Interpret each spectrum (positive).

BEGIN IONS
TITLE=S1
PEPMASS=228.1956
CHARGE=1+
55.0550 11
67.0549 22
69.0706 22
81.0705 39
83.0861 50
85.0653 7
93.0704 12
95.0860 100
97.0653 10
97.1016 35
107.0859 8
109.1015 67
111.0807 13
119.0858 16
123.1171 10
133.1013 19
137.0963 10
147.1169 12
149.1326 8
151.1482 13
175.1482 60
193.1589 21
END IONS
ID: Composition C13H26NO2+; not identified further. Likely class: Fatty Acyls. (p = 1.00). Observed at 753 s. Energy setting: 30.
Peaks: 193.1589 C13H21O+ (loss of H2O + NH3); 175.1482 C13H19+ (loss of 2 H2O + NH3); 151.1482 C11H19+ (loss of C2H7NO2); 149.1326 C11H17+ (loss of C2H9NO2); 147.1169 C11H15+ (loss of C2H11NO2); 133.1013 C10H13+ (loss of C3H13NO2); 123.1171 C9H15+; 119.0858 C9H11+; 111.0807 C7H11O+; 109.1015 C8H13+; 107.0859 C8H11+; 97.1016 C7H13+; 97.0653 C6H9O+; 95.0860 C7H11+; 93.0704 C7H9+; 85.0653 C5H9O+; 83.0861 C6H11+; 81.0705 C6H9+; 69.0706 C5H9+; 67.0549 C5H7+; 55.0550 C4H7+

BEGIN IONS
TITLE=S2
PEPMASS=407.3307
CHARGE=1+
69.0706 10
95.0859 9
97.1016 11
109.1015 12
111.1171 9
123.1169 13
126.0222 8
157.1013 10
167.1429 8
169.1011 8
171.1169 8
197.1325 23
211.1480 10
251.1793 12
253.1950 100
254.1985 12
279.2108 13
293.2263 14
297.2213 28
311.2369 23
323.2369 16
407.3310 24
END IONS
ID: Composition C29H43O+; not identified further. (p = 0.94). Observed at 765 s. Energy setting: 30.
Peaks: 407.3310 C29H43O+ precursor; 323.2369 C23H31O+ (loss of C6H12); 311.2369 C22H31O+ (loss of C7H12); 297.2213 C21H29O+; 293.2263 C22H29+; 279.2108 C21H27+; 253.1950 C19H25+; 251.1793 C19H23+; 211.1480 C16H19+; 197.1325 C15H17+; 171.1169 C13H15+; 169.1011 C13H13+; 167.1429 C11H19O+; 157.1013 C12H13+; 123.1169 C9H15+; 111.1171 C8H15+; 109.1015 C8H13+; 97.1016 C7H13+; 95.0859 C7H11+; 69.0706 C5H9+

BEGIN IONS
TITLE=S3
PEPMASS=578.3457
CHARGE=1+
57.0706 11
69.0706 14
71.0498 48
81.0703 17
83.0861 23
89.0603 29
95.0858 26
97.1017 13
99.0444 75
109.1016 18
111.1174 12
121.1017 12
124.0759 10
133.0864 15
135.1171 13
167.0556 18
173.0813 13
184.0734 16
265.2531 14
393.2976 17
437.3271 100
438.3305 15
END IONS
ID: Composition C28H53NO9P+; not identified further. Likely class: Glycerophospholipids. (p = 0.99). Observed at 752 s. Energy setting: 30.
Peaks: 437.3271 C26H45O5+; 265.2531 C18H33O+; 184.0734 C5H15NO4P+; 173.0813 C8H13O4+; 167.0556 C5H11O6+; 135.1171 C10H15+; 133.0864 C6H13O3+; 124.0759 C7H10NO+; 121.1017 C9H13+; 111.1174 C8H15+; 109.1016 C8H13+; 99.0444 C5H7O2+; 97.1017 C7H13+; 95.0858 C7H11+; 89.0603 C4H9O2+; 83.0861 C6H11+; 81.0703 C6H9+; 71.0498 C4H7O+; 69.0706 C5H9+; 57.0706 C4H9+

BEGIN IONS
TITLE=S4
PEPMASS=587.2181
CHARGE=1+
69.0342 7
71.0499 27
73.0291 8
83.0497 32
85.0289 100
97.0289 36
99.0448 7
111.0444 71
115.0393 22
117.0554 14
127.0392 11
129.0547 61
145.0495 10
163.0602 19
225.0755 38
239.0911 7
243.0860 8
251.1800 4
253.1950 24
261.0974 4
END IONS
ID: Ion formula probably C23H39O17+. (p = 0.67). Observed at 758 s. Energy setting: 30.
Peaks: 261.0974 C11H17O7+; 253.1950 C19H25+; 251.1800 C19H23+; 243.0860 C11H15O6+; 239.0911 C12H15O5+; 225.0755 C11H13O5+; 163.0602 C6H11O5+; 145.0495 C6H9O4+; 129.0547 C6H9O3+; 127.0392 C6H7O3+; 117.0554 C5H9O3+; 115.0393 C5H7O3+; 111.0444 C6H7O2+; 99.0448 C5H7O2+; 97.0289 C5H5O2+; 85.0289 C4H5O2+; 83.0497 C5H7O+; 73.0291 C3H5O2+; 71.0499 C4H7O+; 69.0342 C4H5O+

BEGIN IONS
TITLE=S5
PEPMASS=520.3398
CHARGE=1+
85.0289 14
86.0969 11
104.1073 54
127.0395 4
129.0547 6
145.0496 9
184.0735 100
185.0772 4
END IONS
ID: [M+H]+ of LPC 18:2, C26H50NO7P (rule-based lipid annotation). The chain is known only by its carbons and double bonds. Observed at 750 s. Energy setting: 30.
Peaks: 184.0735 C5H15NO4P+; 145.0496 C6H9O4+; 129.0547 C6H9O3+; 127.0395 C6H7O3+; 104.1073 C5H14NO+; 86.0969 C5H12N+; 85.0289 C4H5O2+

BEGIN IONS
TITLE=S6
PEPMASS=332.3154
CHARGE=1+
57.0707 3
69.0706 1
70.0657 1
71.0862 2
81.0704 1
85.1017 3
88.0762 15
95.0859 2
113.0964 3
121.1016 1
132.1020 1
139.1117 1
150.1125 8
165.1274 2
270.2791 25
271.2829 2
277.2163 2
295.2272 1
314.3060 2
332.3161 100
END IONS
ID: Composition C19H42NO3+; not identified further. (p = 1.00). Observed at 751 s. Energy setting: 30.
Peaks: 332.3161 C19H42NO3+ precursor; 314.3060 C19H40NO2+ (loss of H2O); 270.2791 C17H36NO+ (loss of C2H6O2); 165.1274 C11H17O+; 150.1125 C6H16NO3+; 139.1117 C9H15O+; 132.1020 C6H14NO2+; 121.1016 C9H13+; 113.0964 C7H13O+; 95.0859 C7H11+; 88.0762 C4H10NO+; 85.1017 C6H13+; 81.0704 C6H9+; 71.0862 C5H11+; 70.0657 C4H8N+; 69.0706 C5H9+; 57.0707 C4H9+

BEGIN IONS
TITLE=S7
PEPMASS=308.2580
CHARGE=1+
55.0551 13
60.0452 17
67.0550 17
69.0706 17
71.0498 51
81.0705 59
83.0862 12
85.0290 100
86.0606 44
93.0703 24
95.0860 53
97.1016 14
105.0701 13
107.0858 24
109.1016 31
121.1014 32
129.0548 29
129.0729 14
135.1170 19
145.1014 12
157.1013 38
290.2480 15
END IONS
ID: Composition C19H34NO2+; not identified further. (p = 0.91). Observed at 754 s. Energy setting: 30.
Peaks: 290.2480 C19H32NO+ (loss of H2O); 157.1013 C12H13+; 145.1014 C11H13+; 135.1170 C10H15+; 121.1014 C9H13+; 109.1016 C8H13+; 107.0858 C8H11+; 105.0701 C8H9+; 97.1016 C7H13+; 95.0860 C7H11+; 93.0703 C7H9+; 86.0606 C4H8NO+; 85.0290 C4H5O2+; 83.0862 C6H11+; 81.0705 C6H9+; 71.0498 C4H7O+; 69.0706 C5H9+; 67.0550 C5H7+; 60.0452 C2H6NO+; 55.0551 C4H7+

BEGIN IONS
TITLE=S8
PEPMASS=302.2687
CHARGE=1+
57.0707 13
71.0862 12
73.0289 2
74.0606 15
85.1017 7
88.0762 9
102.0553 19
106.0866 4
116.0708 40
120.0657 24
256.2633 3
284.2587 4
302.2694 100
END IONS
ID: C17H36NO3+; most likely C17H35NO3 as [M+H]+. No structure assigned. (p = 0.97). Observed at 765 s. Energy setting: 30.
Peaks: 302.2694 C17H36NO3+ precursor; 284.2587 C17H34NO2+ (loss of H2O); 256.2633 C16H34NO+ (loss of CH2O2); 120.0657 C4H10NO3+; 116.0708 C5H10NO2+; 106.0866 C4H12NO2+; 102.0553 C4H8NO2+; 88.0762 C4H10NO+; 85.1017 C6H13+; 74.0606 C3H8NO+; 73.0289 C3H5O2+; 71.0862 C5H11+; 57.0707 C4H9+

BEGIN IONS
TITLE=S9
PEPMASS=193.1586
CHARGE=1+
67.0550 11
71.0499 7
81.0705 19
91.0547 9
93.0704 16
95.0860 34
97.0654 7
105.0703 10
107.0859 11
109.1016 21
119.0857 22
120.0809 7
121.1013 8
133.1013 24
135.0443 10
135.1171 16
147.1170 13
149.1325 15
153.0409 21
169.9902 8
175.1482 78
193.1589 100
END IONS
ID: Composition C13H21O+; not identified further. Possibly formed in the source. (p = 1.00). Observed at 756 s. Energy setting: 30.
Peaks: 193.1589 C13H21O+ precursor; 175.1482 C13H19+ (loss of H2O); 149.1325 C11H17+ (loss of C2H4O); 147.1170 C11H15+ (loss of C2H6O); 135.1171 C10H15+ (loss of C3H6O); 133.1013 C10H13+ (loss of C3H8O); 121.1013 C9H13+ (loss of C4H8O); 119.0857 C9H11+ (loss of C4H10O); 109.1016 C8H13+ (loss of C5H8O); 107.0859 C8H11+ (loss of C5H10O); 105.0703 C8H9+ (loss of C5H12O); 97.0654 C6H9O+ (loss of C7H12); 95.0860 C7H11+ (loss of C6H10O); 93.0704 C7H9+; 91.0547 C7H7+; 81.0705 C6H9+; 71.0499 C4H7O+; 67.0550 C5H7+

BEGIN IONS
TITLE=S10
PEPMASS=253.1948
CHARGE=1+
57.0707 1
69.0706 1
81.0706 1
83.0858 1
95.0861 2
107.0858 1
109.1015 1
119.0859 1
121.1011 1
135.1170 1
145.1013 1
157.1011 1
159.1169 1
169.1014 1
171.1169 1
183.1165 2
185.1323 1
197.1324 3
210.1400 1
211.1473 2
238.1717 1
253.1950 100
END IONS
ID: Composition C19H25+; not identified further. (p = 1.00). Observed at 765 s. Energy setting: 30.
Peaks: 253.1950 C19H25+ precursor; 238.1717 C18H22+•; 210.1400 C16H18+•; 197.1324 C15H17+ (loss of C4H8); 185.1323 C14H17+ (loss of C5H8); 183.1165 C14H15+ (loss of C5H10); 171.1169 C13H15+ (loss of C6H10); 169.1014 C13H13+ (loss of C6H12); 159.1169 C12H15+ (loss of C7H10); 157.1011 C12H13+ (loss of C7H12); 145.1013 C11H13+; 135.1170 C10H15+; 121.1011 C9H13+; 119.0859 C9H11+; 109.1015 C8H13+; 107.0858 C8H11+; 95.0861 C7H11+; 83.0858 C6H11+; 81.0706 C6H9+; 69.0706 C5H9+; 57.0707 C4H9+

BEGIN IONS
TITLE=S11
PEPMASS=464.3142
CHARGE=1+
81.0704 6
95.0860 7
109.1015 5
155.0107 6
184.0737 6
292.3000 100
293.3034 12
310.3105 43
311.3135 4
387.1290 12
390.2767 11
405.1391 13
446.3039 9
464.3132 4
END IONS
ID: [M+H]+ of C23H46NO6P. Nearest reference: LPE O-18:2; the fit is partial. Observed at 762 s. Energy setting: 30.
Peaks: 464.3132 C23H47NO6P+ precursor; 390.2767 C20H41NO4P+ (loss of C3H6O2); 310.3105 C20H40NO+; 292.3000 C20H38N+; 155.0107 C3H8O5P+; 109.1015 C8H13+; 95.0860 C7H11+; 81.0704 C6H9+

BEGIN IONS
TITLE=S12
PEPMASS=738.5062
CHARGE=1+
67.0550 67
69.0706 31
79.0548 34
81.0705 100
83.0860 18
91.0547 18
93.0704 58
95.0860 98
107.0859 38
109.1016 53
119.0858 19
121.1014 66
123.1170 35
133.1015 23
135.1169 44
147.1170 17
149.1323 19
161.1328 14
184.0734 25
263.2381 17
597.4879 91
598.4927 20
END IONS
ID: Composition C41H73NO8P+; not identified further. Likely class: Glycerophospholipids. (p = 1.00). Observed at 752 s. Energy setting: 30.
Peaks: 263.2381 C18H31O+; 184.0734 C5H15NO4P+; 161.1328 C12H17+; 149.1323 C11H17+; 147.1170 C11H15+; 135.1169 C10H15+; 133.1015 C10H13+; 123.1170 C9H15+; 121.1014 C9H13+; 119.0858 C9H11+; 109.1016 C8H13+; 107.0859 C8H11+; 95.0860 C7H11+; 93.0704 C7H9+; 91.0547 C7H7+; 83.0860 C6H11+; 81.0705 C6H9+; 79.0548 C6H7+; 69.0706 C5H9+; 67.0550 C5H7+

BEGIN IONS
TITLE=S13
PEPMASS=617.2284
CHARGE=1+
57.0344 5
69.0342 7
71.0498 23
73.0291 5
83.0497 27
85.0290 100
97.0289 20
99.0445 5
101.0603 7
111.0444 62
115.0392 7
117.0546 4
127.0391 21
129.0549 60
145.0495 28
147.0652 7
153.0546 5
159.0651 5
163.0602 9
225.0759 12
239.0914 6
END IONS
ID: Composition C24H41O18+; not identified further. (p = 0.91). Observed at 757 s. Energy setting: 30.
Peaks: 239.0914 C12H15O5+; 225.0759 C11H13O5+; 163.0602 C6H11O5+; 159.0651 C7H11O4+; 153.0546 C8H9O3+; 147.0652 C6H11O4+; 145.0495 C6H9O4+; 129.0549 C6H9O3+; 127.0391 C6H7O3+; 117.0546 C5H9O3+; 115.0392 C5H7O3+; 111.0444 C6H7O2+; 101.0603 C5H9O2+; 99.0445 C5H7O2+; 97.0289 C5H5O2+; 85.0290 C4H5O2+; 83.0497 C5H7O+; 73.0291 C3H5O2+; 71.0498 C4H7O+; 69.0342 C4H5O+; 57.0344 C3H5O+

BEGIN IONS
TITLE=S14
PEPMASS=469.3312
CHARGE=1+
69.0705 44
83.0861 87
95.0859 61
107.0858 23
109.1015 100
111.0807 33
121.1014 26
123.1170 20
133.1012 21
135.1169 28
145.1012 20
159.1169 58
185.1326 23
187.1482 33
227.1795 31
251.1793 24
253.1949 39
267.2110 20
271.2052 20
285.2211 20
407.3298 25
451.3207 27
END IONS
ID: Composition C30H45O4+; not identified further. (p = 0.99). Observed at 754 s. Energy setting: 30.
Peaks: 451.3207 C30H43O3+ (loss of H2O); 285.2211 C20H29O+; 267.2110 C20H27+; 253.1949 C19H25+; 251.1793 C19H23+; 227.1795 C17H23+; 187.1482 C14H19+; 185.1326 C14H17+; 159.1169 C12H15+; 145.1012 C11H13+; 135.1169 C10H15+; 133.1012 C10H13+; 123.1170 C9H15+; 121.1014 C9H13+; 111.0807 C7H11O+; 109.1015 C8H13+; 107.0858 C8H11+; 95.0859 C7H11+; 83.0861 C6H11+; 69.0705 C5H9+

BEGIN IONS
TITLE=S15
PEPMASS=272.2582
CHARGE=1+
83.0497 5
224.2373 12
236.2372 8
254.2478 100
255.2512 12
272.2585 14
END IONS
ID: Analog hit: 1-(hydroxyamino)pentadecan-2-ol | CCCCCCCCCCCCCC(O)CNO | [M+H]+ | delta +12.0000 | +C. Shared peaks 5, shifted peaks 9. So [M+H]+ of C16H33NO2. The scaffold is a hypothesis. Observed at 750 s. Energy setting: 30.
Peaks: 272.2585 C16H34NO2+ precursor; 254.2478 C16H32NO+ (loss of H2O); 236.2372 C16H30N+ (loss of 2 H2O); 224.2373 C15H30N+ (loss of CH4O2)

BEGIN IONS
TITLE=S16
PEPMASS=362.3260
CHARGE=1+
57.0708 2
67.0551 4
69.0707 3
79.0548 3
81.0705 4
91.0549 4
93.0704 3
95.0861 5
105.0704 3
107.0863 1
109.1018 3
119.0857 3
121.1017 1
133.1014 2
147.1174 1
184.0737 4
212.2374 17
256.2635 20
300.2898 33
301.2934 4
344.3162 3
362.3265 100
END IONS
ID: Ion formula probably C20H44NO4+. This ion alone may not settle the call. (p = 0.85). Observed at 753 s. Energy setting: 30.
Peaks: 362.3265 C20H44NO4+ precursor; 344.3162 C20H42NO3+ (loss of H2O); 300.2898 C18H38NO2+ (loss of C2H6O2); 256.2635 C16H34NO+; 212.2374 C14H30N+; 147.1174 C11H15+; 133.1014 C10H13+; 121.1017 C9H13+; 119.0857 C9H11+; 109.1018 C8H13+; 107.0863 C8H11+; 105.0704 C8H9+; 95.0861 C7H11+; 93.0704 C7H9+; 91.0549 C7H7+; 81.0705 C6H9+; 79.0548 C6H7+; 69.0707 C5H9+; 67.0551 C5H7+; 57.0708 C4H9+

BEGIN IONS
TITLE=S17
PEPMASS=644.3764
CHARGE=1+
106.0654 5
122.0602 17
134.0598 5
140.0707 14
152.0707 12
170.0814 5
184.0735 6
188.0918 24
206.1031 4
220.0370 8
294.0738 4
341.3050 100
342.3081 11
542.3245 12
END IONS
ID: C29H59NO12P+; most likely C29H58NO12P as [M+H]+. No structure assigned. Likely class: Glycerophospholipids. (p = 0.94). Observed at 763 s. Energy setting: 30.
Ranked candidates for C29H58NO12P [M+H]+: CCCCCCCCCCCCCCCCCC(=O)OCC(O)COP(=O)(O)OCCNCC1(O)OCC(O)C(O)C1O 19%; CCCCCCCCCCCCCCCCCC(=O)OC(CO)COP(=O)(O)OCCNCC1(O)OCC(O)C(O)C1O 15%; other 66%
Peaks: 542.3245 C28H49NO7P+; 341.3050 C21H41O3+; 294.0738 C10H17NO7P+; 220.0370 C7H11NO5P+; 206.1031 C8H16NO5+; 188.0918 C8H14NO4+; 184.0735 C5H15NO4P+; 170.0814 C8H12NO3+; 152.0707 C8H10NO2+; 140.0707 C7H10NO2+; 134.0598 C8H8NO+; 122.0602 C7H8NO+; 106.0654 C7H8N+

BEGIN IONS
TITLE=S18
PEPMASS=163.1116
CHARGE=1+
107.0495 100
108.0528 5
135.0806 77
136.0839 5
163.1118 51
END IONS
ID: Composition C11H15O+; not identified further. (p = 1.00). Observed at 753 s. Energy setting: 30.
Peaks: 163.1118 C11H15O+ precursor; 135.0806 C9H11O+ (loss of C2H4); 107.0495 C7H7O+ (loss of C4H8)

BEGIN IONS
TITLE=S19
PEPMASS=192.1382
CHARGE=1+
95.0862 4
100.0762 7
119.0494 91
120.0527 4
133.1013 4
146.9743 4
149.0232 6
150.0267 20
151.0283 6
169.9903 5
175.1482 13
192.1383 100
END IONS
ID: Composition C12H18NO+; not identified further. (p = 1.00). Observed at 760 s. Energy setting: 30.
Peaks: 192.1383 C12H18NO+ precursor; 133.1013 C10H13+ (loss of C2H5NO); 119.0494 C8H7O+ (loss of C4H11N); 100.0762 C5H10NO+ (loss of C7H8); 95.0862 C7H11+ (loss of C5H7NO)

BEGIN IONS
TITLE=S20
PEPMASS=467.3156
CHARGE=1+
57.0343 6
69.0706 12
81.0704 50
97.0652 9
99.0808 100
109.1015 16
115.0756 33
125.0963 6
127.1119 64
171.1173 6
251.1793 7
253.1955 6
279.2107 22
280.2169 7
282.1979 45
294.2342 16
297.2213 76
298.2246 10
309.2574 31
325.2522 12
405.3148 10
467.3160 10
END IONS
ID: Ion formula probably C30H43O4+. (p = 0.59). Observed at 750 s. Energy setting: 30.
Peaks: 467.3160 C30H43O4+ precursor; 405.3148 C29H41O+ (loss of CH2O3); 325.2522 C23H33O+; 309.2574 C23H33+; 297.2213 C21H29O+; 294.2342 C22H30+•; 282.1979 C20H26O+•; 279.2107 C21H27+; 253.1955 C19H25+; 251.1793 C19H23+; 171.1173 C13H15+; 127.1119 C8H15O+; 125.0963 C8H13O+; 115.0756 C6H11O2+; 109.1015 C8H13+; 99.0808 C6H11O+; 97.0652 C6H9O+; 81.0704 C6H9+; 69.0706 C5H9+; 57.0343 C3H5O+

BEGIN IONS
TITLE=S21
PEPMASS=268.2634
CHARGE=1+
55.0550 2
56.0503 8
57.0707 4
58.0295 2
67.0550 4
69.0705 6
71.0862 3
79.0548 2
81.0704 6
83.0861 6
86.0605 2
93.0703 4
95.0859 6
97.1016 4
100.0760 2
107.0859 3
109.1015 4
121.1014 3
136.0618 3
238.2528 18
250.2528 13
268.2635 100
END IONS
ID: Composition C17H34NO+; not identified further. (p = 1.00). Observed at 764 s. Energy setting: 30.
Peaks: 268.2635 C17H34NO+ precursor; 250.2528 C17H32N+ (loss of H2O); 238.2528 C16H32N+ (loss of CH2O); 121.1014 C9H13+; 109.1015 C8H13+; 107.0859 C8H11+; 100.0760 C5H10NO+; 97.1016 C7H13+; 95.0859 C7H11+; 93.0703 C7H9+; 86.0605 C4H8NO+; 83.0861 C6H11+; 81.0704 C6H9+; 79.0548 C6H7+; 71.0862 C5H11+; 69.0705 C5H9+; 67.0550 C5H7+; 58.0295 C2H4NO+; 57.0707 C4H9+; 56.0503 C3H6N+; 55.0550 C4H7+

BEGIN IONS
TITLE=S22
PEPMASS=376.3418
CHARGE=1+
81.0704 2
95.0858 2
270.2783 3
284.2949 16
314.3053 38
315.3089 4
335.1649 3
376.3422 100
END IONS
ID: Composition C21H46NO4+; not identified further. (p = 0.99). Observed at 762 s. Energy setting: 30.
Peaks: 376.3422 C21H46NO4+ precursor; 314.3053 C19H40NO2+ (loss of C2H6O2); 284.2949 C18H38NO+ (loss of C3H8O3); 95.0858 C7H11+; 81.0704 C6H9+

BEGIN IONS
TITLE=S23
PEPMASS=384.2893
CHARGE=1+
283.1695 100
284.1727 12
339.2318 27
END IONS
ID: Composition C25H38NO2+; not identified further. (p = 0.97). Observed at 759 s. Energy setting: 30.
Peaks: 339.2318 C23H31O2+ (loss of C2H7N); 283.1695 C19H23O2+

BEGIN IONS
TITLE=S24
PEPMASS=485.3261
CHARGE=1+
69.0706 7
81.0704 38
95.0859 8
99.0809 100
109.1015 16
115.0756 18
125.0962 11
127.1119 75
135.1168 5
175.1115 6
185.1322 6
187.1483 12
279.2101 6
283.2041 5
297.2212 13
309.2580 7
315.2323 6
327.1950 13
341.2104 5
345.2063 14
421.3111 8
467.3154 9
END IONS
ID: Composition C30H45O5+; not identified further. (p = 1.00). Observed at 750 s. Energy setting: 30.
Peaks: 467.3154 C30H43O4+ (loss of H2O); 421.3111 C29H41O2+ (loss of CH2O2 + H2O); 345.2063 C21H29O4+; 315.2323 C21H31O2+; 309.2580 C23H33+; 297.2212 C21H29O+; 187.1483 C14H19+; 185.1322 C14H17+; 175.1115 C12H15O+; 135.1168 C10H15+; 127.1119 C8H15O+; 125.0962 C8H13O+; 115.0756 C6H11O2+; 109.1015 C8H13+; 99.0809 C6H11O+; 95.0859 C7H11+; 81.0704 C6H9+; 69.0706 C5H9+

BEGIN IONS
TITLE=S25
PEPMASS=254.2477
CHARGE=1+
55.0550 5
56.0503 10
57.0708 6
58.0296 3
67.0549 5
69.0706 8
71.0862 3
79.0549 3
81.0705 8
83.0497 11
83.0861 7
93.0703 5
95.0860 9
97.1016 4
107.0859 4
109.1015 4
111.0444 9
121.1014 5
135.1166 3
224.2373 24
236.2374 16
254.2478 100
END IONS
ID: Composition C16H32NO+; not identified further. (p = 1.00). Observed at 753 s. Energy setting: 30.
Peaks: 254.2478 C16H32NO+ precursor; 236.2374 C16H30N+ (loss of H2O); 224.2373 C15H30N+ (loss of CH2O); 135.1166 C10H15+; 121.1014 C9H13+; 109.1015 C8H13+; 107.0859 C8H11+; 97.1016 C7H13+; 95.0860 C7H11+; 93.0703 C7H9+; 83.0861 C6H11+; 83.0497 C5H7O+; 81.0705 C6H9+; 79.0549 C6H7+; 71.0862 C5H11+; 69.0706 C5H9+; 67.0549 C5H7+; 58.0296 C2H4NO+; 57.0708 C4H9+; 56.0503 C3H6N+; 55.0550 C4H7+

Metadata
Species: Mus musculus
Acquired on: Thermo Q Exactive Orbitrap
Sample: strain: C57BL/6; method: positive mode; material: kidney; time: day 21 after surgery; treatment: sham surgery
Title: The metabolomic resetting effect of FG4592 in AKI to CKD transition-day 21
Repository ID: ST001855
